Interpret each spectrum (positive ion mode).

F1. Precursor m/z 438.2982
large [above 20% of base peak]: m/z 266.2844 [C18H36N+]; 284.2950 [C18H38NO+]
small [below 20%]: m/z 84.0814 [C5H10N+]; 155.0104 [C3H8O5P+]; 267.2878; 285.2985; 364.2612 [C18H39NO4P+ (C3H6O2 lost)]; 420.2880 [C21H43NO5P+ (H2O lost)]
What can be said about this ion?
[M+H]+ of LPE O-16:1, C21H44NO6P; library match, given at the level the spectrum supports. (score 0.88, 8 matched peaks). Observed at 283 s.

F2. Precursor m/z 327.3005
large [above 20% of base peak]: m/z 57.0708 [C4H9+]; 99.0922 [C5H11N2+]; 100.0762 [C5H10NO+]; 117.1026 [C5H13N2O+]; 268.2638 [C17H34NO+ (C2H5NO lost)]
small [below 20%]: m/z 98.9847; 105.0339 [C7H5O+]; 149.0235; 203.9991; 204.9975; 206.9958; 214.9852; 235.0266; 242.0520; 243.0589; 253.0371; 257.0109; 269.2671; 271.0479; 281.0322; 282.2798 [C18H36NO+ (CH3NO lost)]; 296.2951; 297.2992; 299.3063 [C18H39N2O+ (CO lost)]; 319.0117
Annotation?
Likely formula C19H38N2O2 ([M+H]+, ion C19H39N2O2+). Confidence 0.89. Observed at 282 s.

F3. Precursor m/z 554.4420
large [above 20% of base peak]: m/z 123.1172 [C9H15+]; 283.2633 [C18H35O2+]; 340.3212 [C21H42NO2+]
small [below 20%]: m/z 81.0704 [C6H9+]; 102.0918 [C5H12NO+]; 105.0341 [C7H5O+]; 115.0393 [C5H7O3+]; 284.2674; 341.3246; 366.3366 [C23H44NO2+]
What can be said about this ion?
Composition C32H60NO6+; not identified further. Confidence 0.96. Observed at 280 s.

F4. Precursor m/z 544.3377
large [above 20% of base peak]: m/z 104.1075 [C5H14NO+]; 146.9820 [C2H5NaO4P+]; 485.2647 [C23H43NaO7P+ (C3H9N lost)]
small [below 20%]: m/z 53.9187; 86.0970 [C5H12N+]; 105.0339; 105.1105; 149.0236; 237.0226; 339.2898 [C21H39O3+]; 486.2694
Which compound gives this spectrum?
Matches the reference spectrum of LPC 18:1: C26H52NO7P, ion [M+Na]+. The chain is known only by its carbons and double bonds. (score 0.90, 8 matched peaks). Observed at 282 s.

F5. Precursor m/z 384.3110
large [above 20% of base peak]: m/z 324.3266; 343.1321
small [below 20%]: m/z 57.0708 [C4H9+]; 69.0707 [C5H9+]; 71.0864 [C5H11+]; 81.0707 [C6H9+]; 83.0862 [C6H11+]; 85.1018 [C6H13+]; 89.0605; 95.0861 [C7H11+]; 97.0654 [C6H9O+]; 97.1018 [C7H13+]; 100.0761 [C5H10NO+]; 107.0862 [C8H11+]; 109.1017 [C8H13+]; 111.1174 [C8H15+]; 114.0918 [C6H12NO+]; 121.0656 [C8H9O+]; 121.1016 [C9H13+]; 123.1173 [C9H15+]; 125.0964 [C8H13O+]; 125.1327 [C9H17+]; 128.1072 [C7H14NO+]; 135.1172 [C10H15+]; 137.1330 [C10H17+]; 149.1325 [C11H17+]; 163.1481 [C12H19+]; 303.3048; 308.9004; 321.3156; 322.3116 [C21H40NO+ (CH2O3 lost)]; 327.1418; 336.8955; 338.3051; 338.3423; 340.3216 [C21H42NO2+ (CO2 lost)]
What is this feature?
Tentative composition C22H42NO4+. Confidence 0.62. Observed at 277 s.

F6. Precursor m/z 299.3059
large [above 20% of base peak]: m/z 268.2637 [C17H34NO+ (CH5N lost)]
small [below 20%]: m/z 57.0701; 62.0601 [C2H8NO+]; 69.0699; 72.0808; 81.0697 [C6H9+]; 83.0853 [C6H11+]; 95.0861 [C7H11+]; 97.1018 [C7H13+]; 109.1016 [C8H13+]; 121.0651; 123.1172 [C9H15+]; 191.1069; 239.2370 [C16H31O+ (C2H8N2 lost)]; 253.1952; 269.2671; 270.2794 [C17H36NO+ (CH3N lost)]; 271.2832; 282.1440; 282.2793 [C18H36NO+ (NH3 lost)]; 299.3091 [C18H39N2O+ precursor]
Which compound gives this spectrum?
Likely formula C18H38N2O ([M+H]+, ion C18H39N2O+). Confidence 0.75. Observed at 287 s.

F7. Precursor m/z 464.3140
large [above 20% of base peak]: m/z 292.3000 [C20H38N+]; 310.3104 [C20H40NO+]
small [below 20%]: m/z 71.0862 [C5H11+]; 81.0706 [C6H9+]; 83.0862 [C6H11+]; 84.0815 [C5H10N+]; 89.0602; 95.0860 [C7H11+]; 97.1016 [C7H13+]; 109.1013 [C8H13+]; 133.0860; 155.0105 [C3H8O5P+]; 227.2008; 293.3034; 311.3130; 390.2770 [C20H41NO4P+ (C3H6O2 lost)]; 417.1403; 435.1508; 440.1572; 446.3032 [C23H45NO5P+ (H2O lost)]
Best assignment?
Level 3: C23H46NO6P | [M+H]+ | LPE O-18:2 or isomer. Belongs to ether lysophosphatidylethanolamine. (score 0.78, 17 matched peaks). Observed at 288 s.

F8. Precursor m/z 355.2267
large [above 20% of base peak]: m/z 177.1277 [C12H17O+]; 191.1069 [C12H15O2+]
small [below 20%]: m/z 57.0707 [C4H9+]; 81.0705; 95.0861 [C7H11+]; 109.1015; 121.0651 [C8H9O+]; 155.1432 [C10H19O+]; 161.0963; 178.1309; 192.1104; 276.8739; 299.1645 [C19H23O3+ (C4H8 lost)]; 308.9002; 309.9007
Best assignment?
Likely formula C23H30O3 ([M+H]+, ion C23H31O3+). Likely class: Benzene and substituted derivatives. Confidence 0.95. Observed at 287 s.
Structure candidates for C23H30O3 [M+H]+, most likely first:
0.14 Cc1cc(C(C)(C)C)cc(Cc2cc(C(C)(C)C)cc(C=O)c2O)c1O
0.86 not listed

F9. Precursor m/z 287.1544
large [above 20% of base peak]: m/z 180.0810 [C13H10N+]; 181.0885 [C13H11N+•]
small [below 20%]: m/z 76.0765; 98.9847; 118.9677; 125.0001; 182.0923; 195.0918 [C13H11N2+ (C7H8 lost)]; 235.8956; 258.9123; 263.8906; 287.1546 [C20H19N2+ precursor]
What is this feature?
Likely formula C20H18N2 ([M+H]+, ion C20H19N2+). Confidence 0.96. Observed at 286 s.

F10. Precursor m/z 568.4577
large [above 20% of base peak]: m/z 123.1171 [C9H15+]; 311.2943 [C20H39O2+]; 368.3523 [C23H46NO2+]
small [below 20%]: m/z 81.0705 [C6H9+]; 89.0602; 98.1051; 102.0917 [C5H12NO+]; 105.0700 [C8H9+]; 124.1205; 133.0861; 312.2990; 369.3557; 394.3674
What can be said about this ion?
Likely formula C33H61NO6 ([M+H]+, ion C33H62NO6+). Likely class: Fatty Acyls. Confidence 0.96. Observed at 287 s.
Structure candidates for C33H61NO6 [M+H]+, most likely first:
0.22 CCCCCCCCCCCCCCCCCC(=O)OCCN1C(C)(C)CC(OC(=O)CCC(=O)O)CC1(C)C (in silico)
0.78 not listed

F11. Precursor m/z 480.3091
large [above 20% of base peak]: m/z 339.2896 [C21H39O3+]
small [below 20%]: m/z 62.0609 [C2H8NO+]; 69.0707; 81.0706 [C6H9+]; 83.0863 [C6H11+]; 95.0862 [C7H11+]; 97.1018 [C7H13+]; 109.1015 [C8H13+]; 121.1014 [C9H13+]; 135.1171 [C10H15+]; 155.0105 [C3H8O5P+]; 265.2527 [C18H33O+]; 308.2949 [C20H38NO+]; 340.2928
Best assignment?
Level 3: LPE 18:1 | C23H46NO7P | [M+H]+. Observed at 279 s.

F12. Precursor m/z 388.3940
large [above 20% of base peak]: m/z 91.0548 [C7H7+]; 296.3313 [C20H42N+ (C7H8 lost)]; 388.3939 [C27H50N+ precursor]
small [below 20%]: m/z 58.0660 [C3H8N+]; 89.0601; 92.0581; 297.3348
Identity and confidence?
Composition C27H50N+; not identified further. Likely class: Benzene and substituted derivatives. Confidence 1.00. Observed at 289 s.

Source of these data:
Sample origin: Mus musculus
Instrument: Q Exactive Plus
Study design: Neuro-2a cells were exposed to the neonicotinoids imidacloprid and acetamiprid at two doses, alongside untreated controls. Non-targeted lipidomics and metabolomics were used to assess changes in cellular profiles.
Sample metadata: material: cells; treatment: imidacloprid; strain: Neuro-2a
Dataset: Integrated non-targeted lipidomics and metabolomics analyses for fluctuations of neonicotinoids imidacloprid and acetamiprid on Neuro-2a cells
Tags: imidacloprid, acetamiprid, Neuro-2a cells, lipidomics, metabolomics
